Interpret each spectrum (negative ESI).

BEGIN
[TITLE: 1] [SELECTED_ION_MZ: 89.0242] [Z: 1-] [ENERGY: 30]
(89.024, 1.000) precursor
(43.019, 0.159) C2H3O- loss of CH2O2
(59.014, 0.059) C2H3O2- loss of CH2O
(71.014, 0.016) C3H3O2- loss of H2O
(41.003, 0.016) C2HO- loss of CH4O2
(87.060, 0.008)
(48.977, 0.007)
END
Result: The ion is C3H5O3-. Estimated probability 1.00. tR 5.5 min.

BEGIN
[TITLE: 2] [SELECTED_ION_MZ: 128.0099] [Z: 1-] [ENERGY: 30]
(128.010, 1.000) precursor
(41.998, 0.459) CNO- loss of C2H2N2O2
(84.939, 0.225)
(85.004, 0.145) C2HN2O2- loss of HNCO
(85.029, 0.045)
(44.998, 0.014)
(101.024, 0.012)
(80.020, 0.009)
(86.120, 0.009)
END
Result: The ion is C3H2N3O3-. Estimated probability 1.00. tR 5.5 min.

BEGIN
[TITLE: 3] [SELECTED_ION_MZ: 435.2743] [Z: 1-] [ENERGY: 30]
(389.269, 1.000) C24H37O4- loss of CH2O2
(152.996, 0.038)
(407.281, 0.035)
(124.007, 0.031)
(390.271, 0.026)
(389.317, 0.021)
(78.959, 0.019)
END
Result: The ion is C25H39O6-. Estimated probability 1.00. tR 5.5 min.

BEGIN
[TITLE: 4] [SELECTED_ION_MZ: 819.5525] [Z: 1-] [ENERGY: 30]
(391.284, 1.000) C24H39O4-
(392.287, 0.439)
(427.266, 0.243)
(116.928, 0.218)
(281.247, 0.204) C18H33O2-
(428.270, 0.161) C24H41ClO4-•
(282.251, 0.114)
(429.302, 0.106)
(280.234, 0.096)
(662.086, 0.072)
(255.234, 0.072)
(152.995, 0.071) C4H6ClO4-
(279.233, 0.065) C18H31O2-
(310.311, 0.058)
END
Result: The ion is C48H80ClO8-. This ion alone may not settle the call. Estimated probability 0.93. tR 5.5 min.

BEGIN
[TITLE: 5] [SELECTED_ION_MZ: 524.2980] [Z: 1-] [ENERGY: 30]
(152.995, 1.000) C3H6O5P-
(437.266, 0.505) C21H42O7P- loss of C3H5NO2
(78.959, 0.118) O3P-
(171.006, 0.041) C3H8O6P-
(438.269, 0.020)
(283.265, 0.014) C18H35O2-
END
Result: [M-H]- of LPS 18:0, C24H48NO9P; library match, given at the level the spectrum supports. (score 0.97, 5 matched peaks). tR 5.5 min.

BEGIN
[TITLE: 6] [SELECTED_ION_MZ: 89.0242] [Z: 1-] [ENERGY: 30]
(89.024, 1.000) precursor
(43.019, 0.154) C2H3O- loss of CH2O2
(59.014, 0.052) C2H3O2- loss of CH2O
(41.003, 0.018) C2HO- loss of CH4O2
(71.013, 0.015) C3H3O2- loss of H2O
(81.932, 0.008)
END
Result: The ion is C3H5O3-. Estimated probability 1.00. tR 5.6 min.

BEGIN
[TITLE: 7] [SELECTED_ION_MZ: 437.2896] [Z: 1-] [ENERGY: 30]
(391.284, 1.000) C24H39O4- loss of CH2O2
(392.289, 0.029)
(152.996, 0.012)
END
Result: The ion is C25H41O6-. Estimated probability 1.00. tR 5.6 min.

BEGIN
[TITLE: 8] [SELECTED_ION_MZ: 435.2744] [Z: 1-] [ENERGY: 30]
(389.269, 1.000) C24H37O4- loss of CH2O2
(152.996, 0.042)
(390.272, 0.034)
(78.959, 0.023)
(124.007, 0.022)
(116.928, 0.011)
(200.983, 0.010)
END
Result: The ion is C25H39O6-. Estimated probability 1.00. tR 5.6 min.

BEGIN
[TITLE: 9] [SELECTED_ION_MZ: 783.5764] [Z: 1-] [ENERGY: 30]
(391.284, 1.000) C24H39O4-
(392.288, 0.046)
END
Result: The ion is C48H79O8-. Estimated probability 0.98. tR 5.6 min.

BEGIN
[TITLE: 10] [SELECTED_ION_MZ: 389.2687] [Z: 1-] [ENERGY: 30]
(389.268, 1.000) precursor
(345.279, 0.014) C23H37O2- loss of CO2
(124.008, 0.007)
END
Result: The ion is C24H37O4-. Estimated probability 0.99. tR 5.6 min.

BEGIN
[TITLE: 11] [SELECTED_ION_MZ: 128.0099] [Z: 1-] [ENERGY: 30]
(128.010, 1.000) precursor
(41.998, 0.446) CNO- loss of C2H2N2O2
(84.938, 0.249)
(85.004, 0.139) C2HN2O2- loss of HNCO
(85.029, 0.047)
END
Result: The ion is C3H2N3O3-. Estimated probability 1.00. tR 5.6 min.

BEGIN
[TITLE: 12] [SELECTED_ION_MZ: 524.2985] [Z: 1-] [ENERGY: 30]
(152.995, 1.000) C3H6O5P-
(437.266, 0.489) C21H42O7P- loss of C3H5NO2
(78.959, 0.117) O3P-
(171.006, 0.042) C3H8O6P-
(438.270, 0.021)
(464.312, 0.018)
(283.264, 0.013) C18H35O2-
(116.928, 0.010)
END
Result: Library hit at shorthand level: LPS 18:0 | C24H48NO9P | [M-H]-. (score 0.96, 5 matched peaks). tR 5.6 min.

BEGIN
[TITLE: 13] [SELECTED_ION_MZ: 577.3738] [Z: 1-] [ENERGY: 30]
(577.373, 1.000) precursor
(75.009, 0.068) C2H3O3-
(85.029, 0.046) C4H5O2-
(113.024, 0.045) C5H5O3-
(559.361, 0.021) C33H51O7- loss of H2O
(539.354, 0.015)
(116.928, 0.011)
(498.289, 0.009)
(175.026, 0.009)
(279.233, 0.008) C18H31O2-
(129.019, 0.008) C5H5O4-
(157.014, 0.007) C6H5O5-
(162.839, 0.007)
(517.357, 0.007)
END
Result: C33H53O8-; most likely C33H54O8 as [M-H]-. No structure assigned. Class: Steroids and steroid derivatives. Estimated probability 0.95. tR 5.6 min.
Ranked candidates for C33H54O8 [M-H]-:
CC(C)CC(=O)CC(C)C1CCC2C3CCC4CC(OC5OC(C(=O)O)C(O)C(O)C5O)CCC4(C)C3CCC12C (5%)
CC(CCCC(C)(C)O)C1CCC2C3CC=C4CC(OC5OC(C(=O)O)C(O)C(O)C5O)CCC4(C)C3CCC12C (in silico) (5%)
something else (90%)

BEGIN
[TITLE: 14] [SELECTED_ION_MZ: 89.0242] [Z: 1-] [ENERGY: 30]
(89.024, 1.000) precursor
(43.019, 0.141) C2H3O- loss of CH2O2
(59.014, 0.050) C2H3O2- loss of CH2O
(41.003, 0.022) C2HO- loss of CH4O2
(71.014, 0.015) C3H3O2- loss of H2O
END
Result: The ion is C3H5O3-. Estimated probability 1.00. tR 5.6 min.

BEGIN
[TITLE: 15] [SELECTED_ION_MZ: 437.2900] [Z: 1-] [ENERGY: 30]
(391.284, 1.000) C24H39O4- loss of CH2O2
(152.996, 0.088)
(392.287, 0.035)
(78.959, 0.015)
(312.236, 0.012)
END
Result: The ion is C25H41O6-. Estimated probability 1.00. tR 5.6 min.

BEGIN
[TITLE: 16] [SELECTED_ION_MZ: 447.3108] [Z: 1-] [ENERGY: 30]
(447.310, 1.000) precursor
(385.311, 0.080) C26H41O2- loss of CH2O3
(403.321, 0.065) C26H43O3- loss of CO2
(347.258, 0.052) C22H35O3- loss of C5H8O2
(80.965, 0.022)
(365.269, 0.021) C22H37O4- loss of C5H6O
(383.295, 0.021) C26H39O2- loss of CH2O2 + H2O
(124.007, 0.015)
(367.298, 0.005)
(385.254, 0.005)
END
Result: The ion is C27H43O5-. Class: Steroids and steroid derivatives. Estimated probability 1.00. tR 5.7 min.

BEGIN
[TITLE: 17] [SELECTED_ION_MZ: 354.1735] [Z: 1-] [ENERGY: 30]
(354.174, 1.000) precursor
(124.007, 0.694) C2H6NO3S-
(79.957, 0.031)
(150.994, 0.014)
(204.033, 0.012)
(106.981, 0.010)
(268.028, 0.010)
END
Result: Formula only (level 4): C18H29NO4S, [M-H]-. tR 5.7 min.

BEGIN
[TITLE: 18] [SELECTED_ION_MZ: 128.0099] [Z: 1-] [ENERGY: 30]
(128.010, 1.000) precursor
(41.998, 0.485) CNO- loss of C2H2N2O2
(84.939, 0.237)
(85.004, 0.117) C2HN2O2- loss of HNCO
(85.030, 0.036)
(44.998, 0.017)
(83.952, 0.016)
(91.913, 0.009)
(67.936, 0.008)
END
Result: The ion is C3H2N3O3-. Estimated probability 1.00. tR 5.7 min.

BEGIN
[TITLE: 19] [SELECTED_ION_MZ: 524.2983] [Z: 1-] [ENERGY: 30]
(152.995, 1.000) C3H6O5P-
(437.266, 0.492) C21H42O7P- loss of C3H5NO2
(78.959, 0.116) O3P-
(171.006, 0.040) C3H8O6P-
(438.270, 0.022)
(283.265, 0.013)
END
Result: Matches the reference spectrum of LPS 18:0: C24H48NO9P, ion [M-H]-. The spectrum gives chain length, not branching or attachment site. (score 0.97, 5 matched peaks). tR 5.7 min.

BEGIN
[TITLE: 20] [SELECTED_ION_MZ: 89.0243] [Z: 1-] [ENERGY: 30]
(89.024, 1.000) precursor
(43.019, 0.151) C2H3O- loss of CH2O2
(59.014, 0.054) C2H3O2- loss of CH2O
(41.003, 0.023) C2HO- loss of CH4O2
(71.014, 0.015) C3H3O2- loss of H2O
END
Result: The ion is C3H5O3-. Estimated probability 1.00. tR 5.7 min.

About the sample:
Organism or sample type: Mus musculus
Instrument: Thermo Orbitrap Exploris 120
Time: 8 weeks
Extract: 80% methanol-water
Strain: C57BL/6J
Material: ileal contents
Treatment: saline control (gavage)
Dose: 0 mg/kg
Project: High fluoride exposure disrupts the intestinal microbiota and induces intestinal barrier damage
